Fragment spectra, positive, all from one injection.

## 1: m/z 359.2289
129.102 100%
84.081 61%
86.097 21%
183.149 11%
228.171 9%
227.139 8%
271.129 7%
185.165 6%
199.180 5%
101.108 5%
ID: C16H31N4O5+; most likely C16H30N4O5 as [M+H]+. No structure assigned. Estimated probability 0.93. RT 118 s.
Annotated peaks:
271.129 C12H19N2O5+ loss of C4H12N2
228.171 C11H22N3O2+ loss of C5H9NO3
227.139 C11H19N2O3+ loss of C5H12N2O2
199.180 C11H23N2O+ loss of C5H8N2O4
185.165 C10H21N2O+ loss of C6H10N2O4
183.149 C10H19N2O+ loss of C6H12N2O4
129.102 C6H13N2O+
101.108 C5H13N2+
86.097 C5H12N+
84.081 C5H10N+

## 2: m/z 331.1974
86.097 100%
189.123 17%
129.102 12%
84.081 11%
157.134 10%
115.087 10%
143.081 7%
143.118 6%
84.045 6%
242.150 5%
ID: C14H27N4O5+; most likely C14H26N4O5 as [M+H]+. No structure assigned. Estimated probability 0.97. RT 121 s.
Annotated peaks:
242.150 C11H20N3O3+ loss of C3H7NO2
189.123 C8H17N2O3+ loss of C6H10N2O2
157.134 C8H17N2O+ loss of C6H10N2O4
143.118 C7H15N2O+ loss of C7H12N2O4
143.081 C6H11N2O2+ loss of C8H16N2O3
129.102 C6H13N2O+
115.087 C5H11N2O+
86.097 C5H12N+
84.081 C5H10N+
84.045 C4H6NO+

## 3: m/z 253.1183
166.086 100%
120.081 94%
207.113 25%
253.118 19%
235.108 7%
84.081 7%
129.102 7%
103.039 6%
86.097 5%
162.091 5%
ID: C12H16N2O4, [M+H]+: Ser-phe or an isomer (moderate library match). C(N)(CO)C(=O)NC(Cc1ccccc1)C(=O)O. RT 125 s.
Annotated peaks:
253.118 C12H17N2O4+ (precursor)
235.108 C12H15N2O3+ loss of H2O
207.113 C11H15N2O2+ loss of CH2O2
166.086 C9H12NO2+ loss of C3H5NO2
162.091 C10H12NO+ loss of C2H5NO3
129.102 C6H13N2O+ loss of C6H4O3
120.081 C8H10N+ loss of C4H7NO4
86.097 C5H12N+ loss of C7H5NO4
84.081 C5H10N+ loss of C7H7NO4

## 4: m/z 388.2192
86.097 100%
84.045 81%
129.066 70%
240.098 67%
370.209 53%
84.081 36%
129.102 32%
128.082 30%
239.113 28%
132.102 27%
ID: C16H30N5O6+; most likely C16H29N5O6 as [M+H]+. No structure assigned. Estimated probability 1.00. RT 128 s.
Annotated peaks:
370.209 C16H28N5O5+ loss of H2O
240.098 C10H14N3O4+ loss of C6H16N2O2
239.113 C10H15N4O3+ loss of C6H15NO3
132.102 C6H14NO2+
129.102 C6H13N2O+
129.066 C5H9N2O2+
128.082 C5H10N3O+
86.097 C5H12N+
84.081 C5H10N+
84.045 C4H6NO+

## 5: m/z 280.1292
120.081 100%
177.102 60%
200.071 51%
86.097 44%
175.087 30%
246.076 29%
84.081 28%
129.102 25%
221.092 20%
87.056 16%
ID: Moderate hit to asparaginyl-phenylalanine, NC(=O)CC(N)C(=O)NC(Cc1ccccc1)C(=O)O; C13H17N3O4 as [M+H]+. The formula is firmer than the structure. RT 130 s.
Annotated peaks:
221.092 C11H13N2O3+ loss of C2H5NO
200.071 C12H10NO2+ loss of CH8N2O2
177.102 C10H13N2O+ loss of C3H5NO3
175.087 C10H11N2O+ loss of C3H7NO3
120.081 C8H10N+ loss of C5H8N2O4
87.056 C3H7N2O+ loss of C10H11NO3
86.097 C5H12N+ loss of C8H6N2O4
84.081 C5H10N+ loss of C8H8N2O4

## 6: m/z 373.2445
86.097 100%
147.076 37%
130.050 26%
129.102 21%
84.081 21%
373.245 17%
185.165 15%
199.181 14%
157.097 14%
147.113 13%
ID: C17H33N4O5+; most likely C17H32N4O5 as [M+H]+. No structure assigned. Estimated probability 0.97. RT 134 s.
Annotated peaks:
373.245 C17H33N4O5+ (precursor)
199.181 C11H23N2O+ loss of C6H10N2O4
185.165 C10H21N2O+ loss of C7H12N2O4
157.097 C7H13N2O2+
147.113 C6H15N2O2+
130.050 C5H8NO3+
129.102 C6H13N2O+
86.097 C5H12N+
84.081 C5H10N+

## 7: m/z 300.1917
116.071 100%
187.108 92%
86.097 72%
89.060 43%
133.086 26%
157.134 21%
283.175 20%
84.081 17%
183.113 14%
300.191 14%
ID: C14H26N3O4+; most likely C14H25N3O4 as [M+H]+. No structure assigned. Estimated probability 0.99. RT 137 s.
Annotated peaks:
300.191 C14H26N3O4+ (precursor)
187.108 C8H15N2O3+ loss of C6H11NO
183.113 C9H15N2O2+ loss of C5H11NO2
157.134 C8H17N2O+ loss of C6H9NO3
116.071 C5H10NO2+ loss of C9H16N2O2
86.097 C5H12N+
84.081 C5H10N+

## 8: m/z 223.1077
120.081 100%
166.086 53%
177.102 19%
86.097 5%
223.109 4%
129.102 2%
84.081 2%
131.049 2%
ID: Glycyl-L-phenylalanine, C11H14N2O3, [M+H]+, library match (level 2). SMILES NCC(=O)NC(Cc1ccccc1)C(=O)O A positional isomer or stereoisomer could give the same spectrum. RT 141 s.
Annotated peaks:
223.109 C11H15N2O3+ (precursor)
177.102 C10H13N2O+ loss of CH2O2
166.086 C9H12NO2+ (*NC(Cc1ccccc1)C(=O)O)
131.049 C9H7O+ loss of C2H8N2O2
120.081 C8H10N+ phenylalanine immonium

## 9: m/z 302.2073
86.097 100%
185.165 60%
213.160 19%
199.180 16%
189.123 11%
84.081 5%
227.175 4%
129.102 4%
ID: C14H28N3O4+; most likely C14H27N3O4 as [M+H]+. No structure assigned. Estimated probability 1.00. RT 144 s.
Annotated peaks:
227.175 C12H23N2O2+ loss of C2H5NO2
213.160 C11H21N2O2+ loss of C3H7NO2
199.180 C11H23N2O+ loss of C3H5NO3
189.123 C8H17N2O3+ loss of C6H11NO
185.165 C10H21N2O+ loss of C4H7NO3
86.097 C5H12N+
84.081 C5H10N+

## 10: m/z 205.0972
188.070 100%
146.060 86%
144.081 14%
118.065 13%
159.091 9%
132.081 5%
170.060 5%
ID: C11H12N2O2, seen as [M+H]+. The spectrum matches Tryptophan, C(=O)(O)C(N)Cc1c[nH]c2ccccc12 (MSI level 2). The isomer O=C(O)CNCc1c[nH]c2ccccc12 fits about as well. RT 146 s.
Annotated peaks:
188.070 C11H10NO2+ loss of NH3
170.060 C11H8NO+ loss of H2O + NH3
159.091 C10H11N2+ loss of CH2O2
146.060 C9H8NO+ loss of C2H5NO
144.081 C10H10N+ loss of CH3NO2
132.081 C9H10N+ loss of C2H3NO2
118.065 C8H8N+ loss of C3H5NO2

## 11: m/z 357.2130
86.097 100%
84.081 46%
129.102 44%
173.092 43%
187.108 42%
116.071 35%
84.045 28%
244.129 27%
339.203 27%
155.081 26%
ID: C16H29N4O5+; most likely C16H28N4O5 as [M+H]+. No structure assigned. Estimated probability 0.85. RT 149 s.
Annotated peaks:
339.203 C16H27N4O4+ loss of H2O
244.129 C10H18N3O4+ loss of C6H11NO
187.108 C8H15N2O3+ loss of C8H14N2O2
173.092 C7H13N2O3+ loss of C9H16N2O2
155.081 C7H11N2O2+
129.102 C6H13N2O+
116.071 C5H10NO2+
86.097 C5H12N+
84.081 C5H10N+
84.045 C4H6NO+

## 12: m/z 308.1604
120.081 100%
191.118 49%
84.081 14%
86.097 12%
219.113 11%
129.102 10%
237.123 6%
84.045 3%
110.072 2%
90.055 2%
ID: C15H22N3O4+; most likely C15H21N3O4 as [M+H]+. No structure assigned. Estimated probability 1.00. RT 150 s.
Annotated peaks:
237.123 C12H17N2O3+ loss of C3H5NO
219.113 C12H15N2O2+ loss of C3H7NO2
191.118 C11H15N2O+ loss of C4H7NO3
129.102 C6H13N2O+ loss of C9H9NO3
120.081 C8H10N+ loss of C7H12N2O4
86.097 C5H12N+
84.081 C5H10N+
Structure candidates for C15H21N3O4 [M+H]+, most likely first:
0.45 Phe-Ala-Ala, CC(NC(=O)C(C)NC(=O)C(N)Cc1ccccc1)C(=O)O
0.04 H-Ala-Phe-Ala-OH, CC(N)C(=O)NC(Cc1ccccc1)C(=O)NC(C)C(=O)O
0.51 none of these

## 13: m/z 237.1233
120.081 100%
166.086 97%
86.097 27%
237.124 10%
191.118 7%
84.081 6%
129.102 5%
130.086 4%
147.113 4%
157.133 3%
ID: C12H17N2O3+; most likely C12H16N2O3 as [M+H]+. No structure assigned. Estimated probability 0.98. RT 151 s.
Annotated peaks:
237.124 C12H17N2O3+ (precursor)
191.118 C11H15N2O+ loss of CH2O2
166.086 C9H12NO2+ loss of C3H5NO
129.102 C6H13N2O+ loss of C6H4O2
120.081 C8H10N+ loss of C4H7NO3
86.097 C5H12N+ loss of C7H5NO3
84.081 C5H10N+ loss of C7H7NO3
Structure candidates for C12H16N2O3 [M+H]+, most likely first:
0.30 Ala-phe, CC(N)C(=O)NC(Cc1ccccc1)C(=O)O
0.70 none of these

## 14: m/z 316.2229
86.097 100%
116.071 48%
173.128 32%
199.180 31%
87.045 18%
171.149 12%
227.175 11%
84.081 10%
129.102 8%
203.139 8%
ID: C15H30N3O4+; most likely C15H29N3O4 as [M+H]+. No structure assigned. Estimated probability 0.96. RT 170 s.
Annotated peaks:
227.175 C12H23N2O2+ loss of C3H7NO2
203.139 C9H19N2O3+ loss of C6H11NO
199.180 C11H23N2O+ loss of C4H7NO3
173.128 C8H17N2O2+ loss of C7H13NO2
171.149 C9H19N2O+ loss of C6H11NO3
129.102 C6H13N2O+ loss of C9H17NO3
116.071 C5H10NO2+
87.045 C4H7O2+
86.097 C5H12N+
84.081 C5H10N+

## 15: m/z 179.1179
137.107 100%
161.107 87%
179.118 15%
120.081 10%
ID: Composition C10H15N2O+; not identified further. Estimated probability 1.00. RT 174 s.
Annotated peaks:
179.118 C10H15N2O+ (precursor)
161.107 C10H13N2+ loss of H2O
137.107 C8H13N2+ loss of C2H2O
120.081 C8H10N+ loss of C2H5NO

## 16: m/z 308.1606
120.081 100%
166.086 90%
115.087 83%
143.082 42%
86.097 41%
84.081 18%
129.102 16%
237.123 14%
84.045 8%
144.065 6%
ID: C15H22N3O4+; most likely C15H21N3O4 as [M+H]+. No structure assigned. Estimated probability 0.97. RT 179 s.
Annotated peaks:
237.123 C12H17N2O3+ loss of C3H5NO
166.086 C9H12NO2+ loss of C6H10N2O2
144.065 C6H10NO3+ loss of C9H12N2O
143.082 C6H11N2O2+ loss of C9H11NO2
129.102 C6H13N2O+ loss of C9H9NO3
120.081 C8H10N+ loss of C7H12N2O4
115.087 C5H11N2O+ loss of C10H11NO3
86.097 C5H12N+
84.081 C5H10N+
84.045 C4H6NO+

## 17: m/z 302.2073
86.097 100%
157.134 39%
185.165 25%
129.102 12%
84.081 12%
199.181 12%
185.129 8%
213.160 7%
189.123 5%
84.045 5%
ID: C14H28N3O4+; most likely C14H27N3O4 as [M+H]+. No structure assigned. Estimated probability 0.96. RT 181 s.
Annotated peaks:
213.160 C11H21N2O2+ loss of C3H7NO2
199.181 C11H23N2O+ loss of C3H5NO3
189.123 C8H17N2O3+ loss of C6H11NO
185.165 C10H21N2O+ loss of C4H7NO3
185.129 C9H17N2O2+ loss of C5H11NO2
157.134 C8H17N2O+ loss of C6H11NO3
129.102 C6H13N2O+ loss of C8H15NO3
86.097 C5H12N+
84.081 C5H10N+
84.045 C4H6NO+

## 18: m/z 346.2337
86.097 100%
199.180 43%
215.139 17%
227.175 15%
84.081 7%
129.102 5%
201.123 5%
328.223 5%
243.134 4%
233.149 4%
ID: C16H32N3O5+; most likely C16H31N3O5 as [M+H]+. No structure assigned. Estimated probability 0.99. RT 181 s.
Annotated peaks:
328.223 C16H30N3O4+ loss of H2O
243.134 C11H19N2O4+ loss of C5H13NO
227.175 C12H23N2O2+ loss of C4H9NO3
215.139 C10H19N2O3+ loss of C6H13NO2
201.123 C9H17N2O3+ loss of C7H15NO2
199.180 C11H23N2O+ loss of C5H9NO4
129.102 C6H13N2O+
86.097 C5H12N+
84.081 C5H10N+

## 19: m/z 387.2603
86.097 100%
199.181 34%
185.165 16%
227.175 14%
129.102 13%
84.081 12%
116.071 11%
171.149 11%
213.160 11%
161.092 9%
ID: C18H35N4O5+; most likely C18H34N4O5 as [M+H]+. No structure assigned. Class: Polypeptides. Estimated probability 0.99. RT 192 s.
Annotated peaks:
227.175 C12H23N2O2+ loss of C6H12N2O3
213.160 C11H21N2O2+ loss of C7H14N2O3
199.181 C11H23N2O+ loss of C7H12N2O4
185.165 C10H21N2O+
171.149 C9H19N2O+
161.092 C6H13N2O3+
129.102 C6H13N2O+
116.071 C5H10NO2+
86.097 C5H12N+
84.081 C5H10N+

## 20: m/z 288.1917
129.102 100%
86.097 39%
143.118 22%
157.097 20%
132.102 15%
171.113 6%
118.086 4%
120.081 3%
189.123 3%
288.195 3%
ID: C13H26N3O4+; most likely C13H25N3O4 as [M+H]+. No structure assigned. Estimated probability 0.98. RT 194 s.
Annotated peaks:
288.195 C13H26N3O4+ (precursor)
171.113 C8H15N2O2+ loss of C5H11NO2
157.097 C7H13N2O2+ loss of C6H13NO2
143.118 C7H15N2O+ loss of C6H11NO3
132.102 C6H14NO2+ loss of C7H12N2O2
129.102 C6H13N2O+ loss of C7H13NO3
86.097 C5H12N+
Structure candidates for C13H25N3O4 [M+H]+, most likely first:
0.10 Gly-Val-Leu, CC(C)CC(NC(=O)C(NC(=O)CN)C(C)C)C(=O)O
0.08 Gly-Leu-Val, CC(C)CC(NC(=O)CN)C(=O)NC(C(=O)O)C(C)C
0.07 Leu-Gly-Val, CC(C)CC(N)C(=O)NCC(=O)NC(C(=O)O)C(C)C
0.06 Gly-Ile-Val, CCC(C)C(NC(=O)CN)C(=O)NC(C(=O)O)C(C)C
0.05 Gly-Val-Ile, CCC(C)C(NC(=O)C(NC(=O)CN)C(C)C)C(=O)O
0.64 none of these

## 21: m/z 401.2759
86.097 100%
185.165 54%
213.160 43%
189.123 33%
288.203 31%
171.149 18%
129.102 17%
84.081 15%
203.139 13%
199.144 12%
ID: C19H37N4O5+; most likely C19H36N4O5 as [M+H]+. No structure assigned. Estimated probability 0.97. RT 206 s.
Annotated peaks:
213.160 C11H21N2O2+ loss of C8H16N2O3
203.139 C9H19N2O3+ loss of C10H18N2O2
199.144 C10H19N2O2+
189.123 C8H17N2O3+
185.165 C10H21N2O+
171.149 C9H19N2O+
129.102 C6H13N2O+
86.097 C5H12N+
84.081 C5H10N+

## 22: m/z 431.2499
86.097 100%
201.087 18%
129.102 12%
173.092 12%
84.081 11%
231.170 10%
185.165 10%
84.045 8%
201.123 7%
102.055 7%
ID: C19H35N4O7+; most likely C19H34N4O7 as [M+H]+. No structure assigned. Estimated probability 0.97. RT 211 s.
Annotated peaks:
231.170 C11H23N2O3+
201.123 C9H17N2O3+
201.087 C8H13N2O4+
185.165 C10H21N2O+
173.092 C7H13N2O3+
129.102 C6H13N2O+
102.055 C4H8NO2+
86.097 C5H12N+
84.081 C5H10N+
84.045 C4H6NO+

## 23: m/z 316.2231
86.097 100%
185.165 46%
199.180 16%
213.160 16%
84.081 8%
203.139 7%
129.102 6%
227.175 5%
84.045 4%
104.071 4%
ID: C15H30N3O4+; most likely C15H29N3O4 as [M+H]+. No structure assigned. Estimated probability 0.99. RT 214 s.
Annotated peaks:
227.175 C12H23N2O2+ loss of C3H7NO2
213.160 C11H21N2O2+ loss of C4H9NO2
203.139 C9H19N2O3+ loss of C6H11NO
199.180 C11H23N2O+ loss of C4H7NO3
185.165 C10H21N2O+ loss of C5H9NO3
129.102 C6H13N2O+ loss of C9H17NO3
86.097 C5H12N+
84.081 C5H10N+

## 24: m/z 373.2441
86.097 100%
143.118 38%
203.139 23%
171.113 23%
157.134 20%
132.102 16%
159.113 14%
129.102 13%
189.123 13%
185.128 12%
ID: C17H33N4O5+; most likely C17H32N4O5 as [M+H]+. No structure assigned. Estimated probability 0.95. RT 215 s.
Annotated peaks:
203.139 C9H19N2O3+ loss of C8H14N2O2
189.123 C8H17N2O3+ loss of C9H16N2O2
185.128 C9H17N2O2+ loss of C8H16N2O3
171.113 C8H15N2O2+
159.113 C7H15N2O2+
157.134 C8H17N2O+
143.118 C7H15N2O+
132.102 C6H14NO2+
129.102 C6H13N2O+
86.097 C5H12N+

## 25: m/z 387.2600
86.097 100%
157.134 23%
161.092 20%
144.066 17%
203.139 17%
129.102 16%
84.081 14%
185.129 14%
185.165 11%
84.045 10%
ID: C18H35N4O5+; most likely C18H34N4O5 as [M+H]+. No structure assigned. Estimated probability 0.95. RT 216 s.
Annotated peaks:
203.139 C9H19N2O3+ loss of C9H16N2O2
185.165 C10H21N2O+
185.129 C9H17N2O2+
161.092 C6H13N2O3+
157.134 C8H17N2O+
144.066 C6H10NO3+
129.102 C6H13N2O+
86.097 C5H12N+
84.081 C5H10N+
84.045 C4H6NO+

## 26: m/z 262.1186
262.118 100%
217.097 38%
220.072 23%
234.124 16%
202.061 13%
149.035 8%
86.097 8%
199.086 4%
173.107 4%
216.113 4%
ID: Neutral formula C13H15N3O3 ([M+H]+); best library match Imazapyr, SMILES C1(c2ncccc2C(=O)O)=NC(C)(C(C)C)C(=O)N1. No standard was run, so an isomer is possible. RT 227 s.
Annotated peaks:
262.118 C13H16N3O3+ (precursor)
234.124 C12H16N3O2+ loss of CO
220.072 C10H10N3O3+ loss of C3H6
217.097 C12H13N2O2+ loss of CH3NO
216.113 C12H14N3O+ loss of CH2O2
202.061 C10H8N3O2+ loss of C3H8O
199.086 C12H11N2O+ loss of CH5NO2
173.107 C11H13N2+ loss of C2H3NO3
149.035 C7H5N2O2+ loss of C6H11NO
86.097 C5H12N+ loss of C8H4N2O3

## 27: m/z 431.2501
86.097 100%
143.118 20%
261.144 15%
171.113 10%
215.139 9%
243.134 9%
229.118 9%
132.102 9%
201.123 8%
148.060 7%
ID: C19H35N4O7+; most likely C19H34N4O7 as [M+H]+. No structure assigned. Estimated probability 0.94. RT 234 s.
Annotated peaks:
261.144 C11H21N2O5+ loss of C8H14N2O2
243.134 C11H19N2O4+ loss of C8H16N2O3
229.118 C10H17N2O4+
215.139 C10H19N2O3+
201.123 C9H17N2O3+
171.113 C8H15N2O2+
148.060 C5H10NO4+
143.118 C7H15N2O+
132.102 C6H14NO2+
86.097 C5H12N+

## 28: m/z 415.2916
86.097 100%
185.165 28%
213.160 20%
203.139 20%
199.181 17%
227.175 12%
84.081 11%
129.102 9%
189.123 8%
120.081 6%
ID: C20H39N4O5+; most likely C20H38N4O5 as [M+H]+. No structure assigned. Estimated probability 0.96. RT 248 s.
Annotated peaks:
227.175 C12H23N2O2+ loss of C8H16N2O3
213.160 C11H21N2O2+
203.139 C9H19N2O3+
199.181 C11H23N2O+
189.123 C8H17N2O3+
185.165 C10H21N2O+
129.102 C6H13N2O+
120.081 C8H10N+
86.097 C5H12N+
84.081 C5H10N+

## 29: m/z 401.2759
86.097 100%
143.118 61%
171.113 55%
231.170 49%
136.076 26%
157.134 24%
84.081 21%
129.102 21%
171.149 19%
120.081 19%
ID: C19H37N4O5+; most likely C19H36N4O5 as [M+H]+. No structure assigned. Estimated probability 0.96. RT 249 s.
Annotated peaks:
231.170 C11H23N2O3+ loss of C8H14N2O2
171.149 C9H19N2O+
171.113 C8H15N2O2+
157.134 C8H17N2O+
143.118 C7H15N2O+
136.076 C8H10NO+
129.102 C6H13N2O+
120.081 C8H10N+
86.097 C5H12N+
84.081 C5H10N+

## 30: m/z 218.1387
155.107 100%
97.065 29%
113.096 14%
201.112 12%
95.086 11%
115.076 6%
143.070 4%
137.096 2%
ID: Composition C10H20NO4+; not identified further. Estimated probability 1.00. RT 255 s.
Annotated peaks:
201.112 C10H17O4+ loss of NH3
155.107 C9H15O2+ loss of CH5NO2
143.070 C7H11O3+ loss of C3H9NO
115.076 C6H11O2+ loss of C4H9NO2
113.096 C7H13O+ loss of C3H7NO3
97.065 C6H9O+ loss of C4H11NO3
95.086 C7H11+ loss of C3H9NO4

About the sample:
Source given for the study: environmental samples
Instrument: Q Exactive
Study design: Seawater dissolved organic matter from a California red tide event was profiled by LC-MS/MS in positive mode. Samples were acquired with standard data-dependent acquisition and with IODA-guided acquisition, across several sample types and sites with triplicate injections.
Method: IODA acquisition, positive mode
Material: seawater dissolved organic matter
Dataset: IODA Seawater Metabolomics from California Redtide 2020
Keywords: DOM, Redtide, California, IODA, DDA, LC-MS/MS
